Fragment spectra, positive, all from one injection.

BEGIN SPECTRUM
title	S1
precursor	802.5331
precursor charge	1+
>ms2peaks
184.074=1000  802.538=491 [precursor]  743.460=144 [C41H69NaO8P+ loss of C3H9N]  619.471=119
146.982=116 [C2H5NaO4P+]  597.485=83  800.577=67  86.096=57 [C5H12N+]
744.469=56 [C40H68NNaO8P+ loss of C4H10]  620.470=54  785.480=54  283.995=52
125.000=44  313.284=43  185.079=42  250.940=42
798.905=41  621.473=37  501.804=36  800.919=35
117.088=34  131.087=34  173.138=34  706.502=32
END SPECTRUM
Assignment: The ion is C44H78NNaO8P+. RT = 13.0 min

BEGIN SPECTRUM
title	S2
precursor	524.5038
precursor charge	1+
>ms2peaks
250.256=1000 [C17H32N+]  522.603=790  506.493=713 [C33H64NO2+ loss of H2O]  264.271=416 [C18H34N+]
507.499=257  251.255=255  268.267=183 [C17H34NO+]  282.318=183 [C19H40N+]
488.489=134 [C33H62NO+ loss of 2 H2O]  184.085=121  282.273=111  524.509=111 [precursor]
269.276=99  489.493=94  508.507=92  283.279=82
436.493=79 [C30H62N+ loss of C3H4O3]  249.226=74  447.329=72  85.099=69
255.291=69  154.163=67  435.071=67  447.244=67
157.122=64 [C9H17O2+]  186.024=62  252.265=62  485.340=62
243.253=59  265.278=59  521.365=57  193.111=54
254.281=47  479.533=47  481.381=47  478.534=45
END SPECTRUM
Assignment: C33H66NO3+; most likely C33H65NO3 as [M+H]+. No structure assigned. RT = 13.4 min

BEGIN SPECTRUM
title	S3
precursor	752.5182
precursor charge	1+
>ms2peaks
752.518=1000 [precursor]  184.076=317  569.454=249  749.530=240
146.982=232 [C2H5NaO4P+]  693.446=174 [C37H67NaO8P+ loss of C3H9N]  547.470=158  361.273=131
359.255=121  750.501=111  360.266=104  577.528=95 [C37H69O4+]
570.486=93  694.441=91 [C36H66NNaO8P+ loss of C4H10]  439.217=90  748.935=90
219.218=76  749.622=68  113.121=66  292.304=66 [C20H38N+]
548.465=66  571.449=66  711.515=65  390.284=61
164.992=60 [C2H7NaO5P+]  578.537=60  362.271=58  83.082=56
145.113=56  109.104=53 [C8H13+]  484.288=51  608.509=51
86.099=50 [C5H12N+]  208.048=50  748.498=50  148.999=48
END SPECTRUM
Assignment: The ion is C40H76NNaO8P+. Another ion of the same compound would help confirm this. RT = 12.8 min

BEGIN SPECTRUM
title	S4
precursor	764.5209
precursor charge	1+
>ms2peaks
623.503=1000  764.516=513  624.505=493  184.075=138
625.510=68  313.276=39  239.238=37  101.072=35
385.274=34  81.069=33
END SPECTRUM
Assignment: Formula only (level 4): ion C43H75NO8P+; adduct uncertain. RT = 12.8 min

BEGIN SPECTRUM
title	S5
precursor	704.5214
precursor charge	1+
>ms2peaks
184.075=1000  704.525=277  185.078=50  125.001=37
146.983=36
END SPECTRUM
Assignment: C38H75NO8P+; most likely C38H74NO8P as [M+H]+. No structure assigned. Likely class: Glycerophospholipids. RT = 12.4 min

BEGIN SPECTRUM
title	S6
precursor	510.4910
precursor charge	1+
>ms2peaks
492.477=1000 [C32H62NO2+ loss of H2O]  264.272=687 [C18H34N+]  508.547=308  265.276=275
493.480=244  252.270=172 [C17H34N+]  507.335=157  236.242=128
283.320=110  283.283=99  268.308=95  282.277=77
474.463=70  435.323=64  254.279=60  421.257=60
470.348=54  400.328=52  508.329=50  282.315=48 [C19H40N+]
379.698=48  450.250=48  149.982=46  226.895=46
264.195=44  284.278=44  216.922=43  283.250=41
294.956=41  494.483=41  368.385=39  507.526=39
241.269=37  266.276=37  240.267=35  271.269=35
END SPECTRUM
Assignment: Lipid: Cer 18:1;O2/14:0 (C32H63NO3, [M+H]+). RT = 13.0 min

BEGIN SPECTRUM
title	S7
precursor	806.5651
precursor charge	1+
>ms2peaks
184.076=1000  806.569=369 [precursor]  804.546=117  185.077=96
146.984=41 [C4H4O4P+]  621.499=39  125.000=33  745.478=31
END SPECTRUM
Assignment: C46H81NO8P+; most likely C46H80NO8P as [M+H]+. No structure assigned. RT = 14.7 min

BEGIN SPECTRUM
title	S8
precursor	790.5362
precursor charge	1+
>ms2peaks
184.075=1000  649.520=376  790.543=207 [precursor]  650.523=159
787.675=154  787.500=147  786.503=128  788.617=100
788.673=82  725.556=71  185.079=55  164.010=52 [C4H7NO4P+]
124.998=42  651.533=40  605.562=39  788.499=39
646.479=38  184.034=37  623.494=36  107.090=33
666.480=33  787.601=32
END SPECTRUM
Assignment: The ion is C45H77NO8P+. RT = 12.9 min

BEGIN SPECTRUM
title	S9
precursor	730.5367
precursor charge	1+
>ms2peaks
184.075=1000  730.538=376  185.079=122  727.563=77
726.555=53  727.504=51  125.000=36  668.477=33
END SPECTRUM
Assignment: C40H77NO8P+; most likely C40H76NO8P as [M+H]+. No structure assigned. Likely class: Glycerophospholipids. RT = 12.8 min

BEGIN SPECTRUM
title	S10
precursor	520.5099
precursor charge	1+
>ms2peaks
264.271=1000 [C18H34N+]  520.511=795 [precursor]  265.278=221  282.284=214
502.502=118 [C34H64NO+ loss of H2O]  252.269=116 [C17H34N+]  283.282=58  254.284=53 [C17H36N+]
266.273=33
END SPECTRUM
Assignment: The ion is C34H66NO2+. RT = 13.8 min

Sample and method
Organism or sample type: Mus musculus
Acquired on: maXis
Sample metadata: genotype: Cd8a knockout; antibiotics: none; time: 11 months; method: reverse phase C18, ESI positive, maXis Impact HD; extract: ethanol-water (9:1); strain: C57Bl/6; treatment: normal chow diet; health: CD8KO; material: feces
Data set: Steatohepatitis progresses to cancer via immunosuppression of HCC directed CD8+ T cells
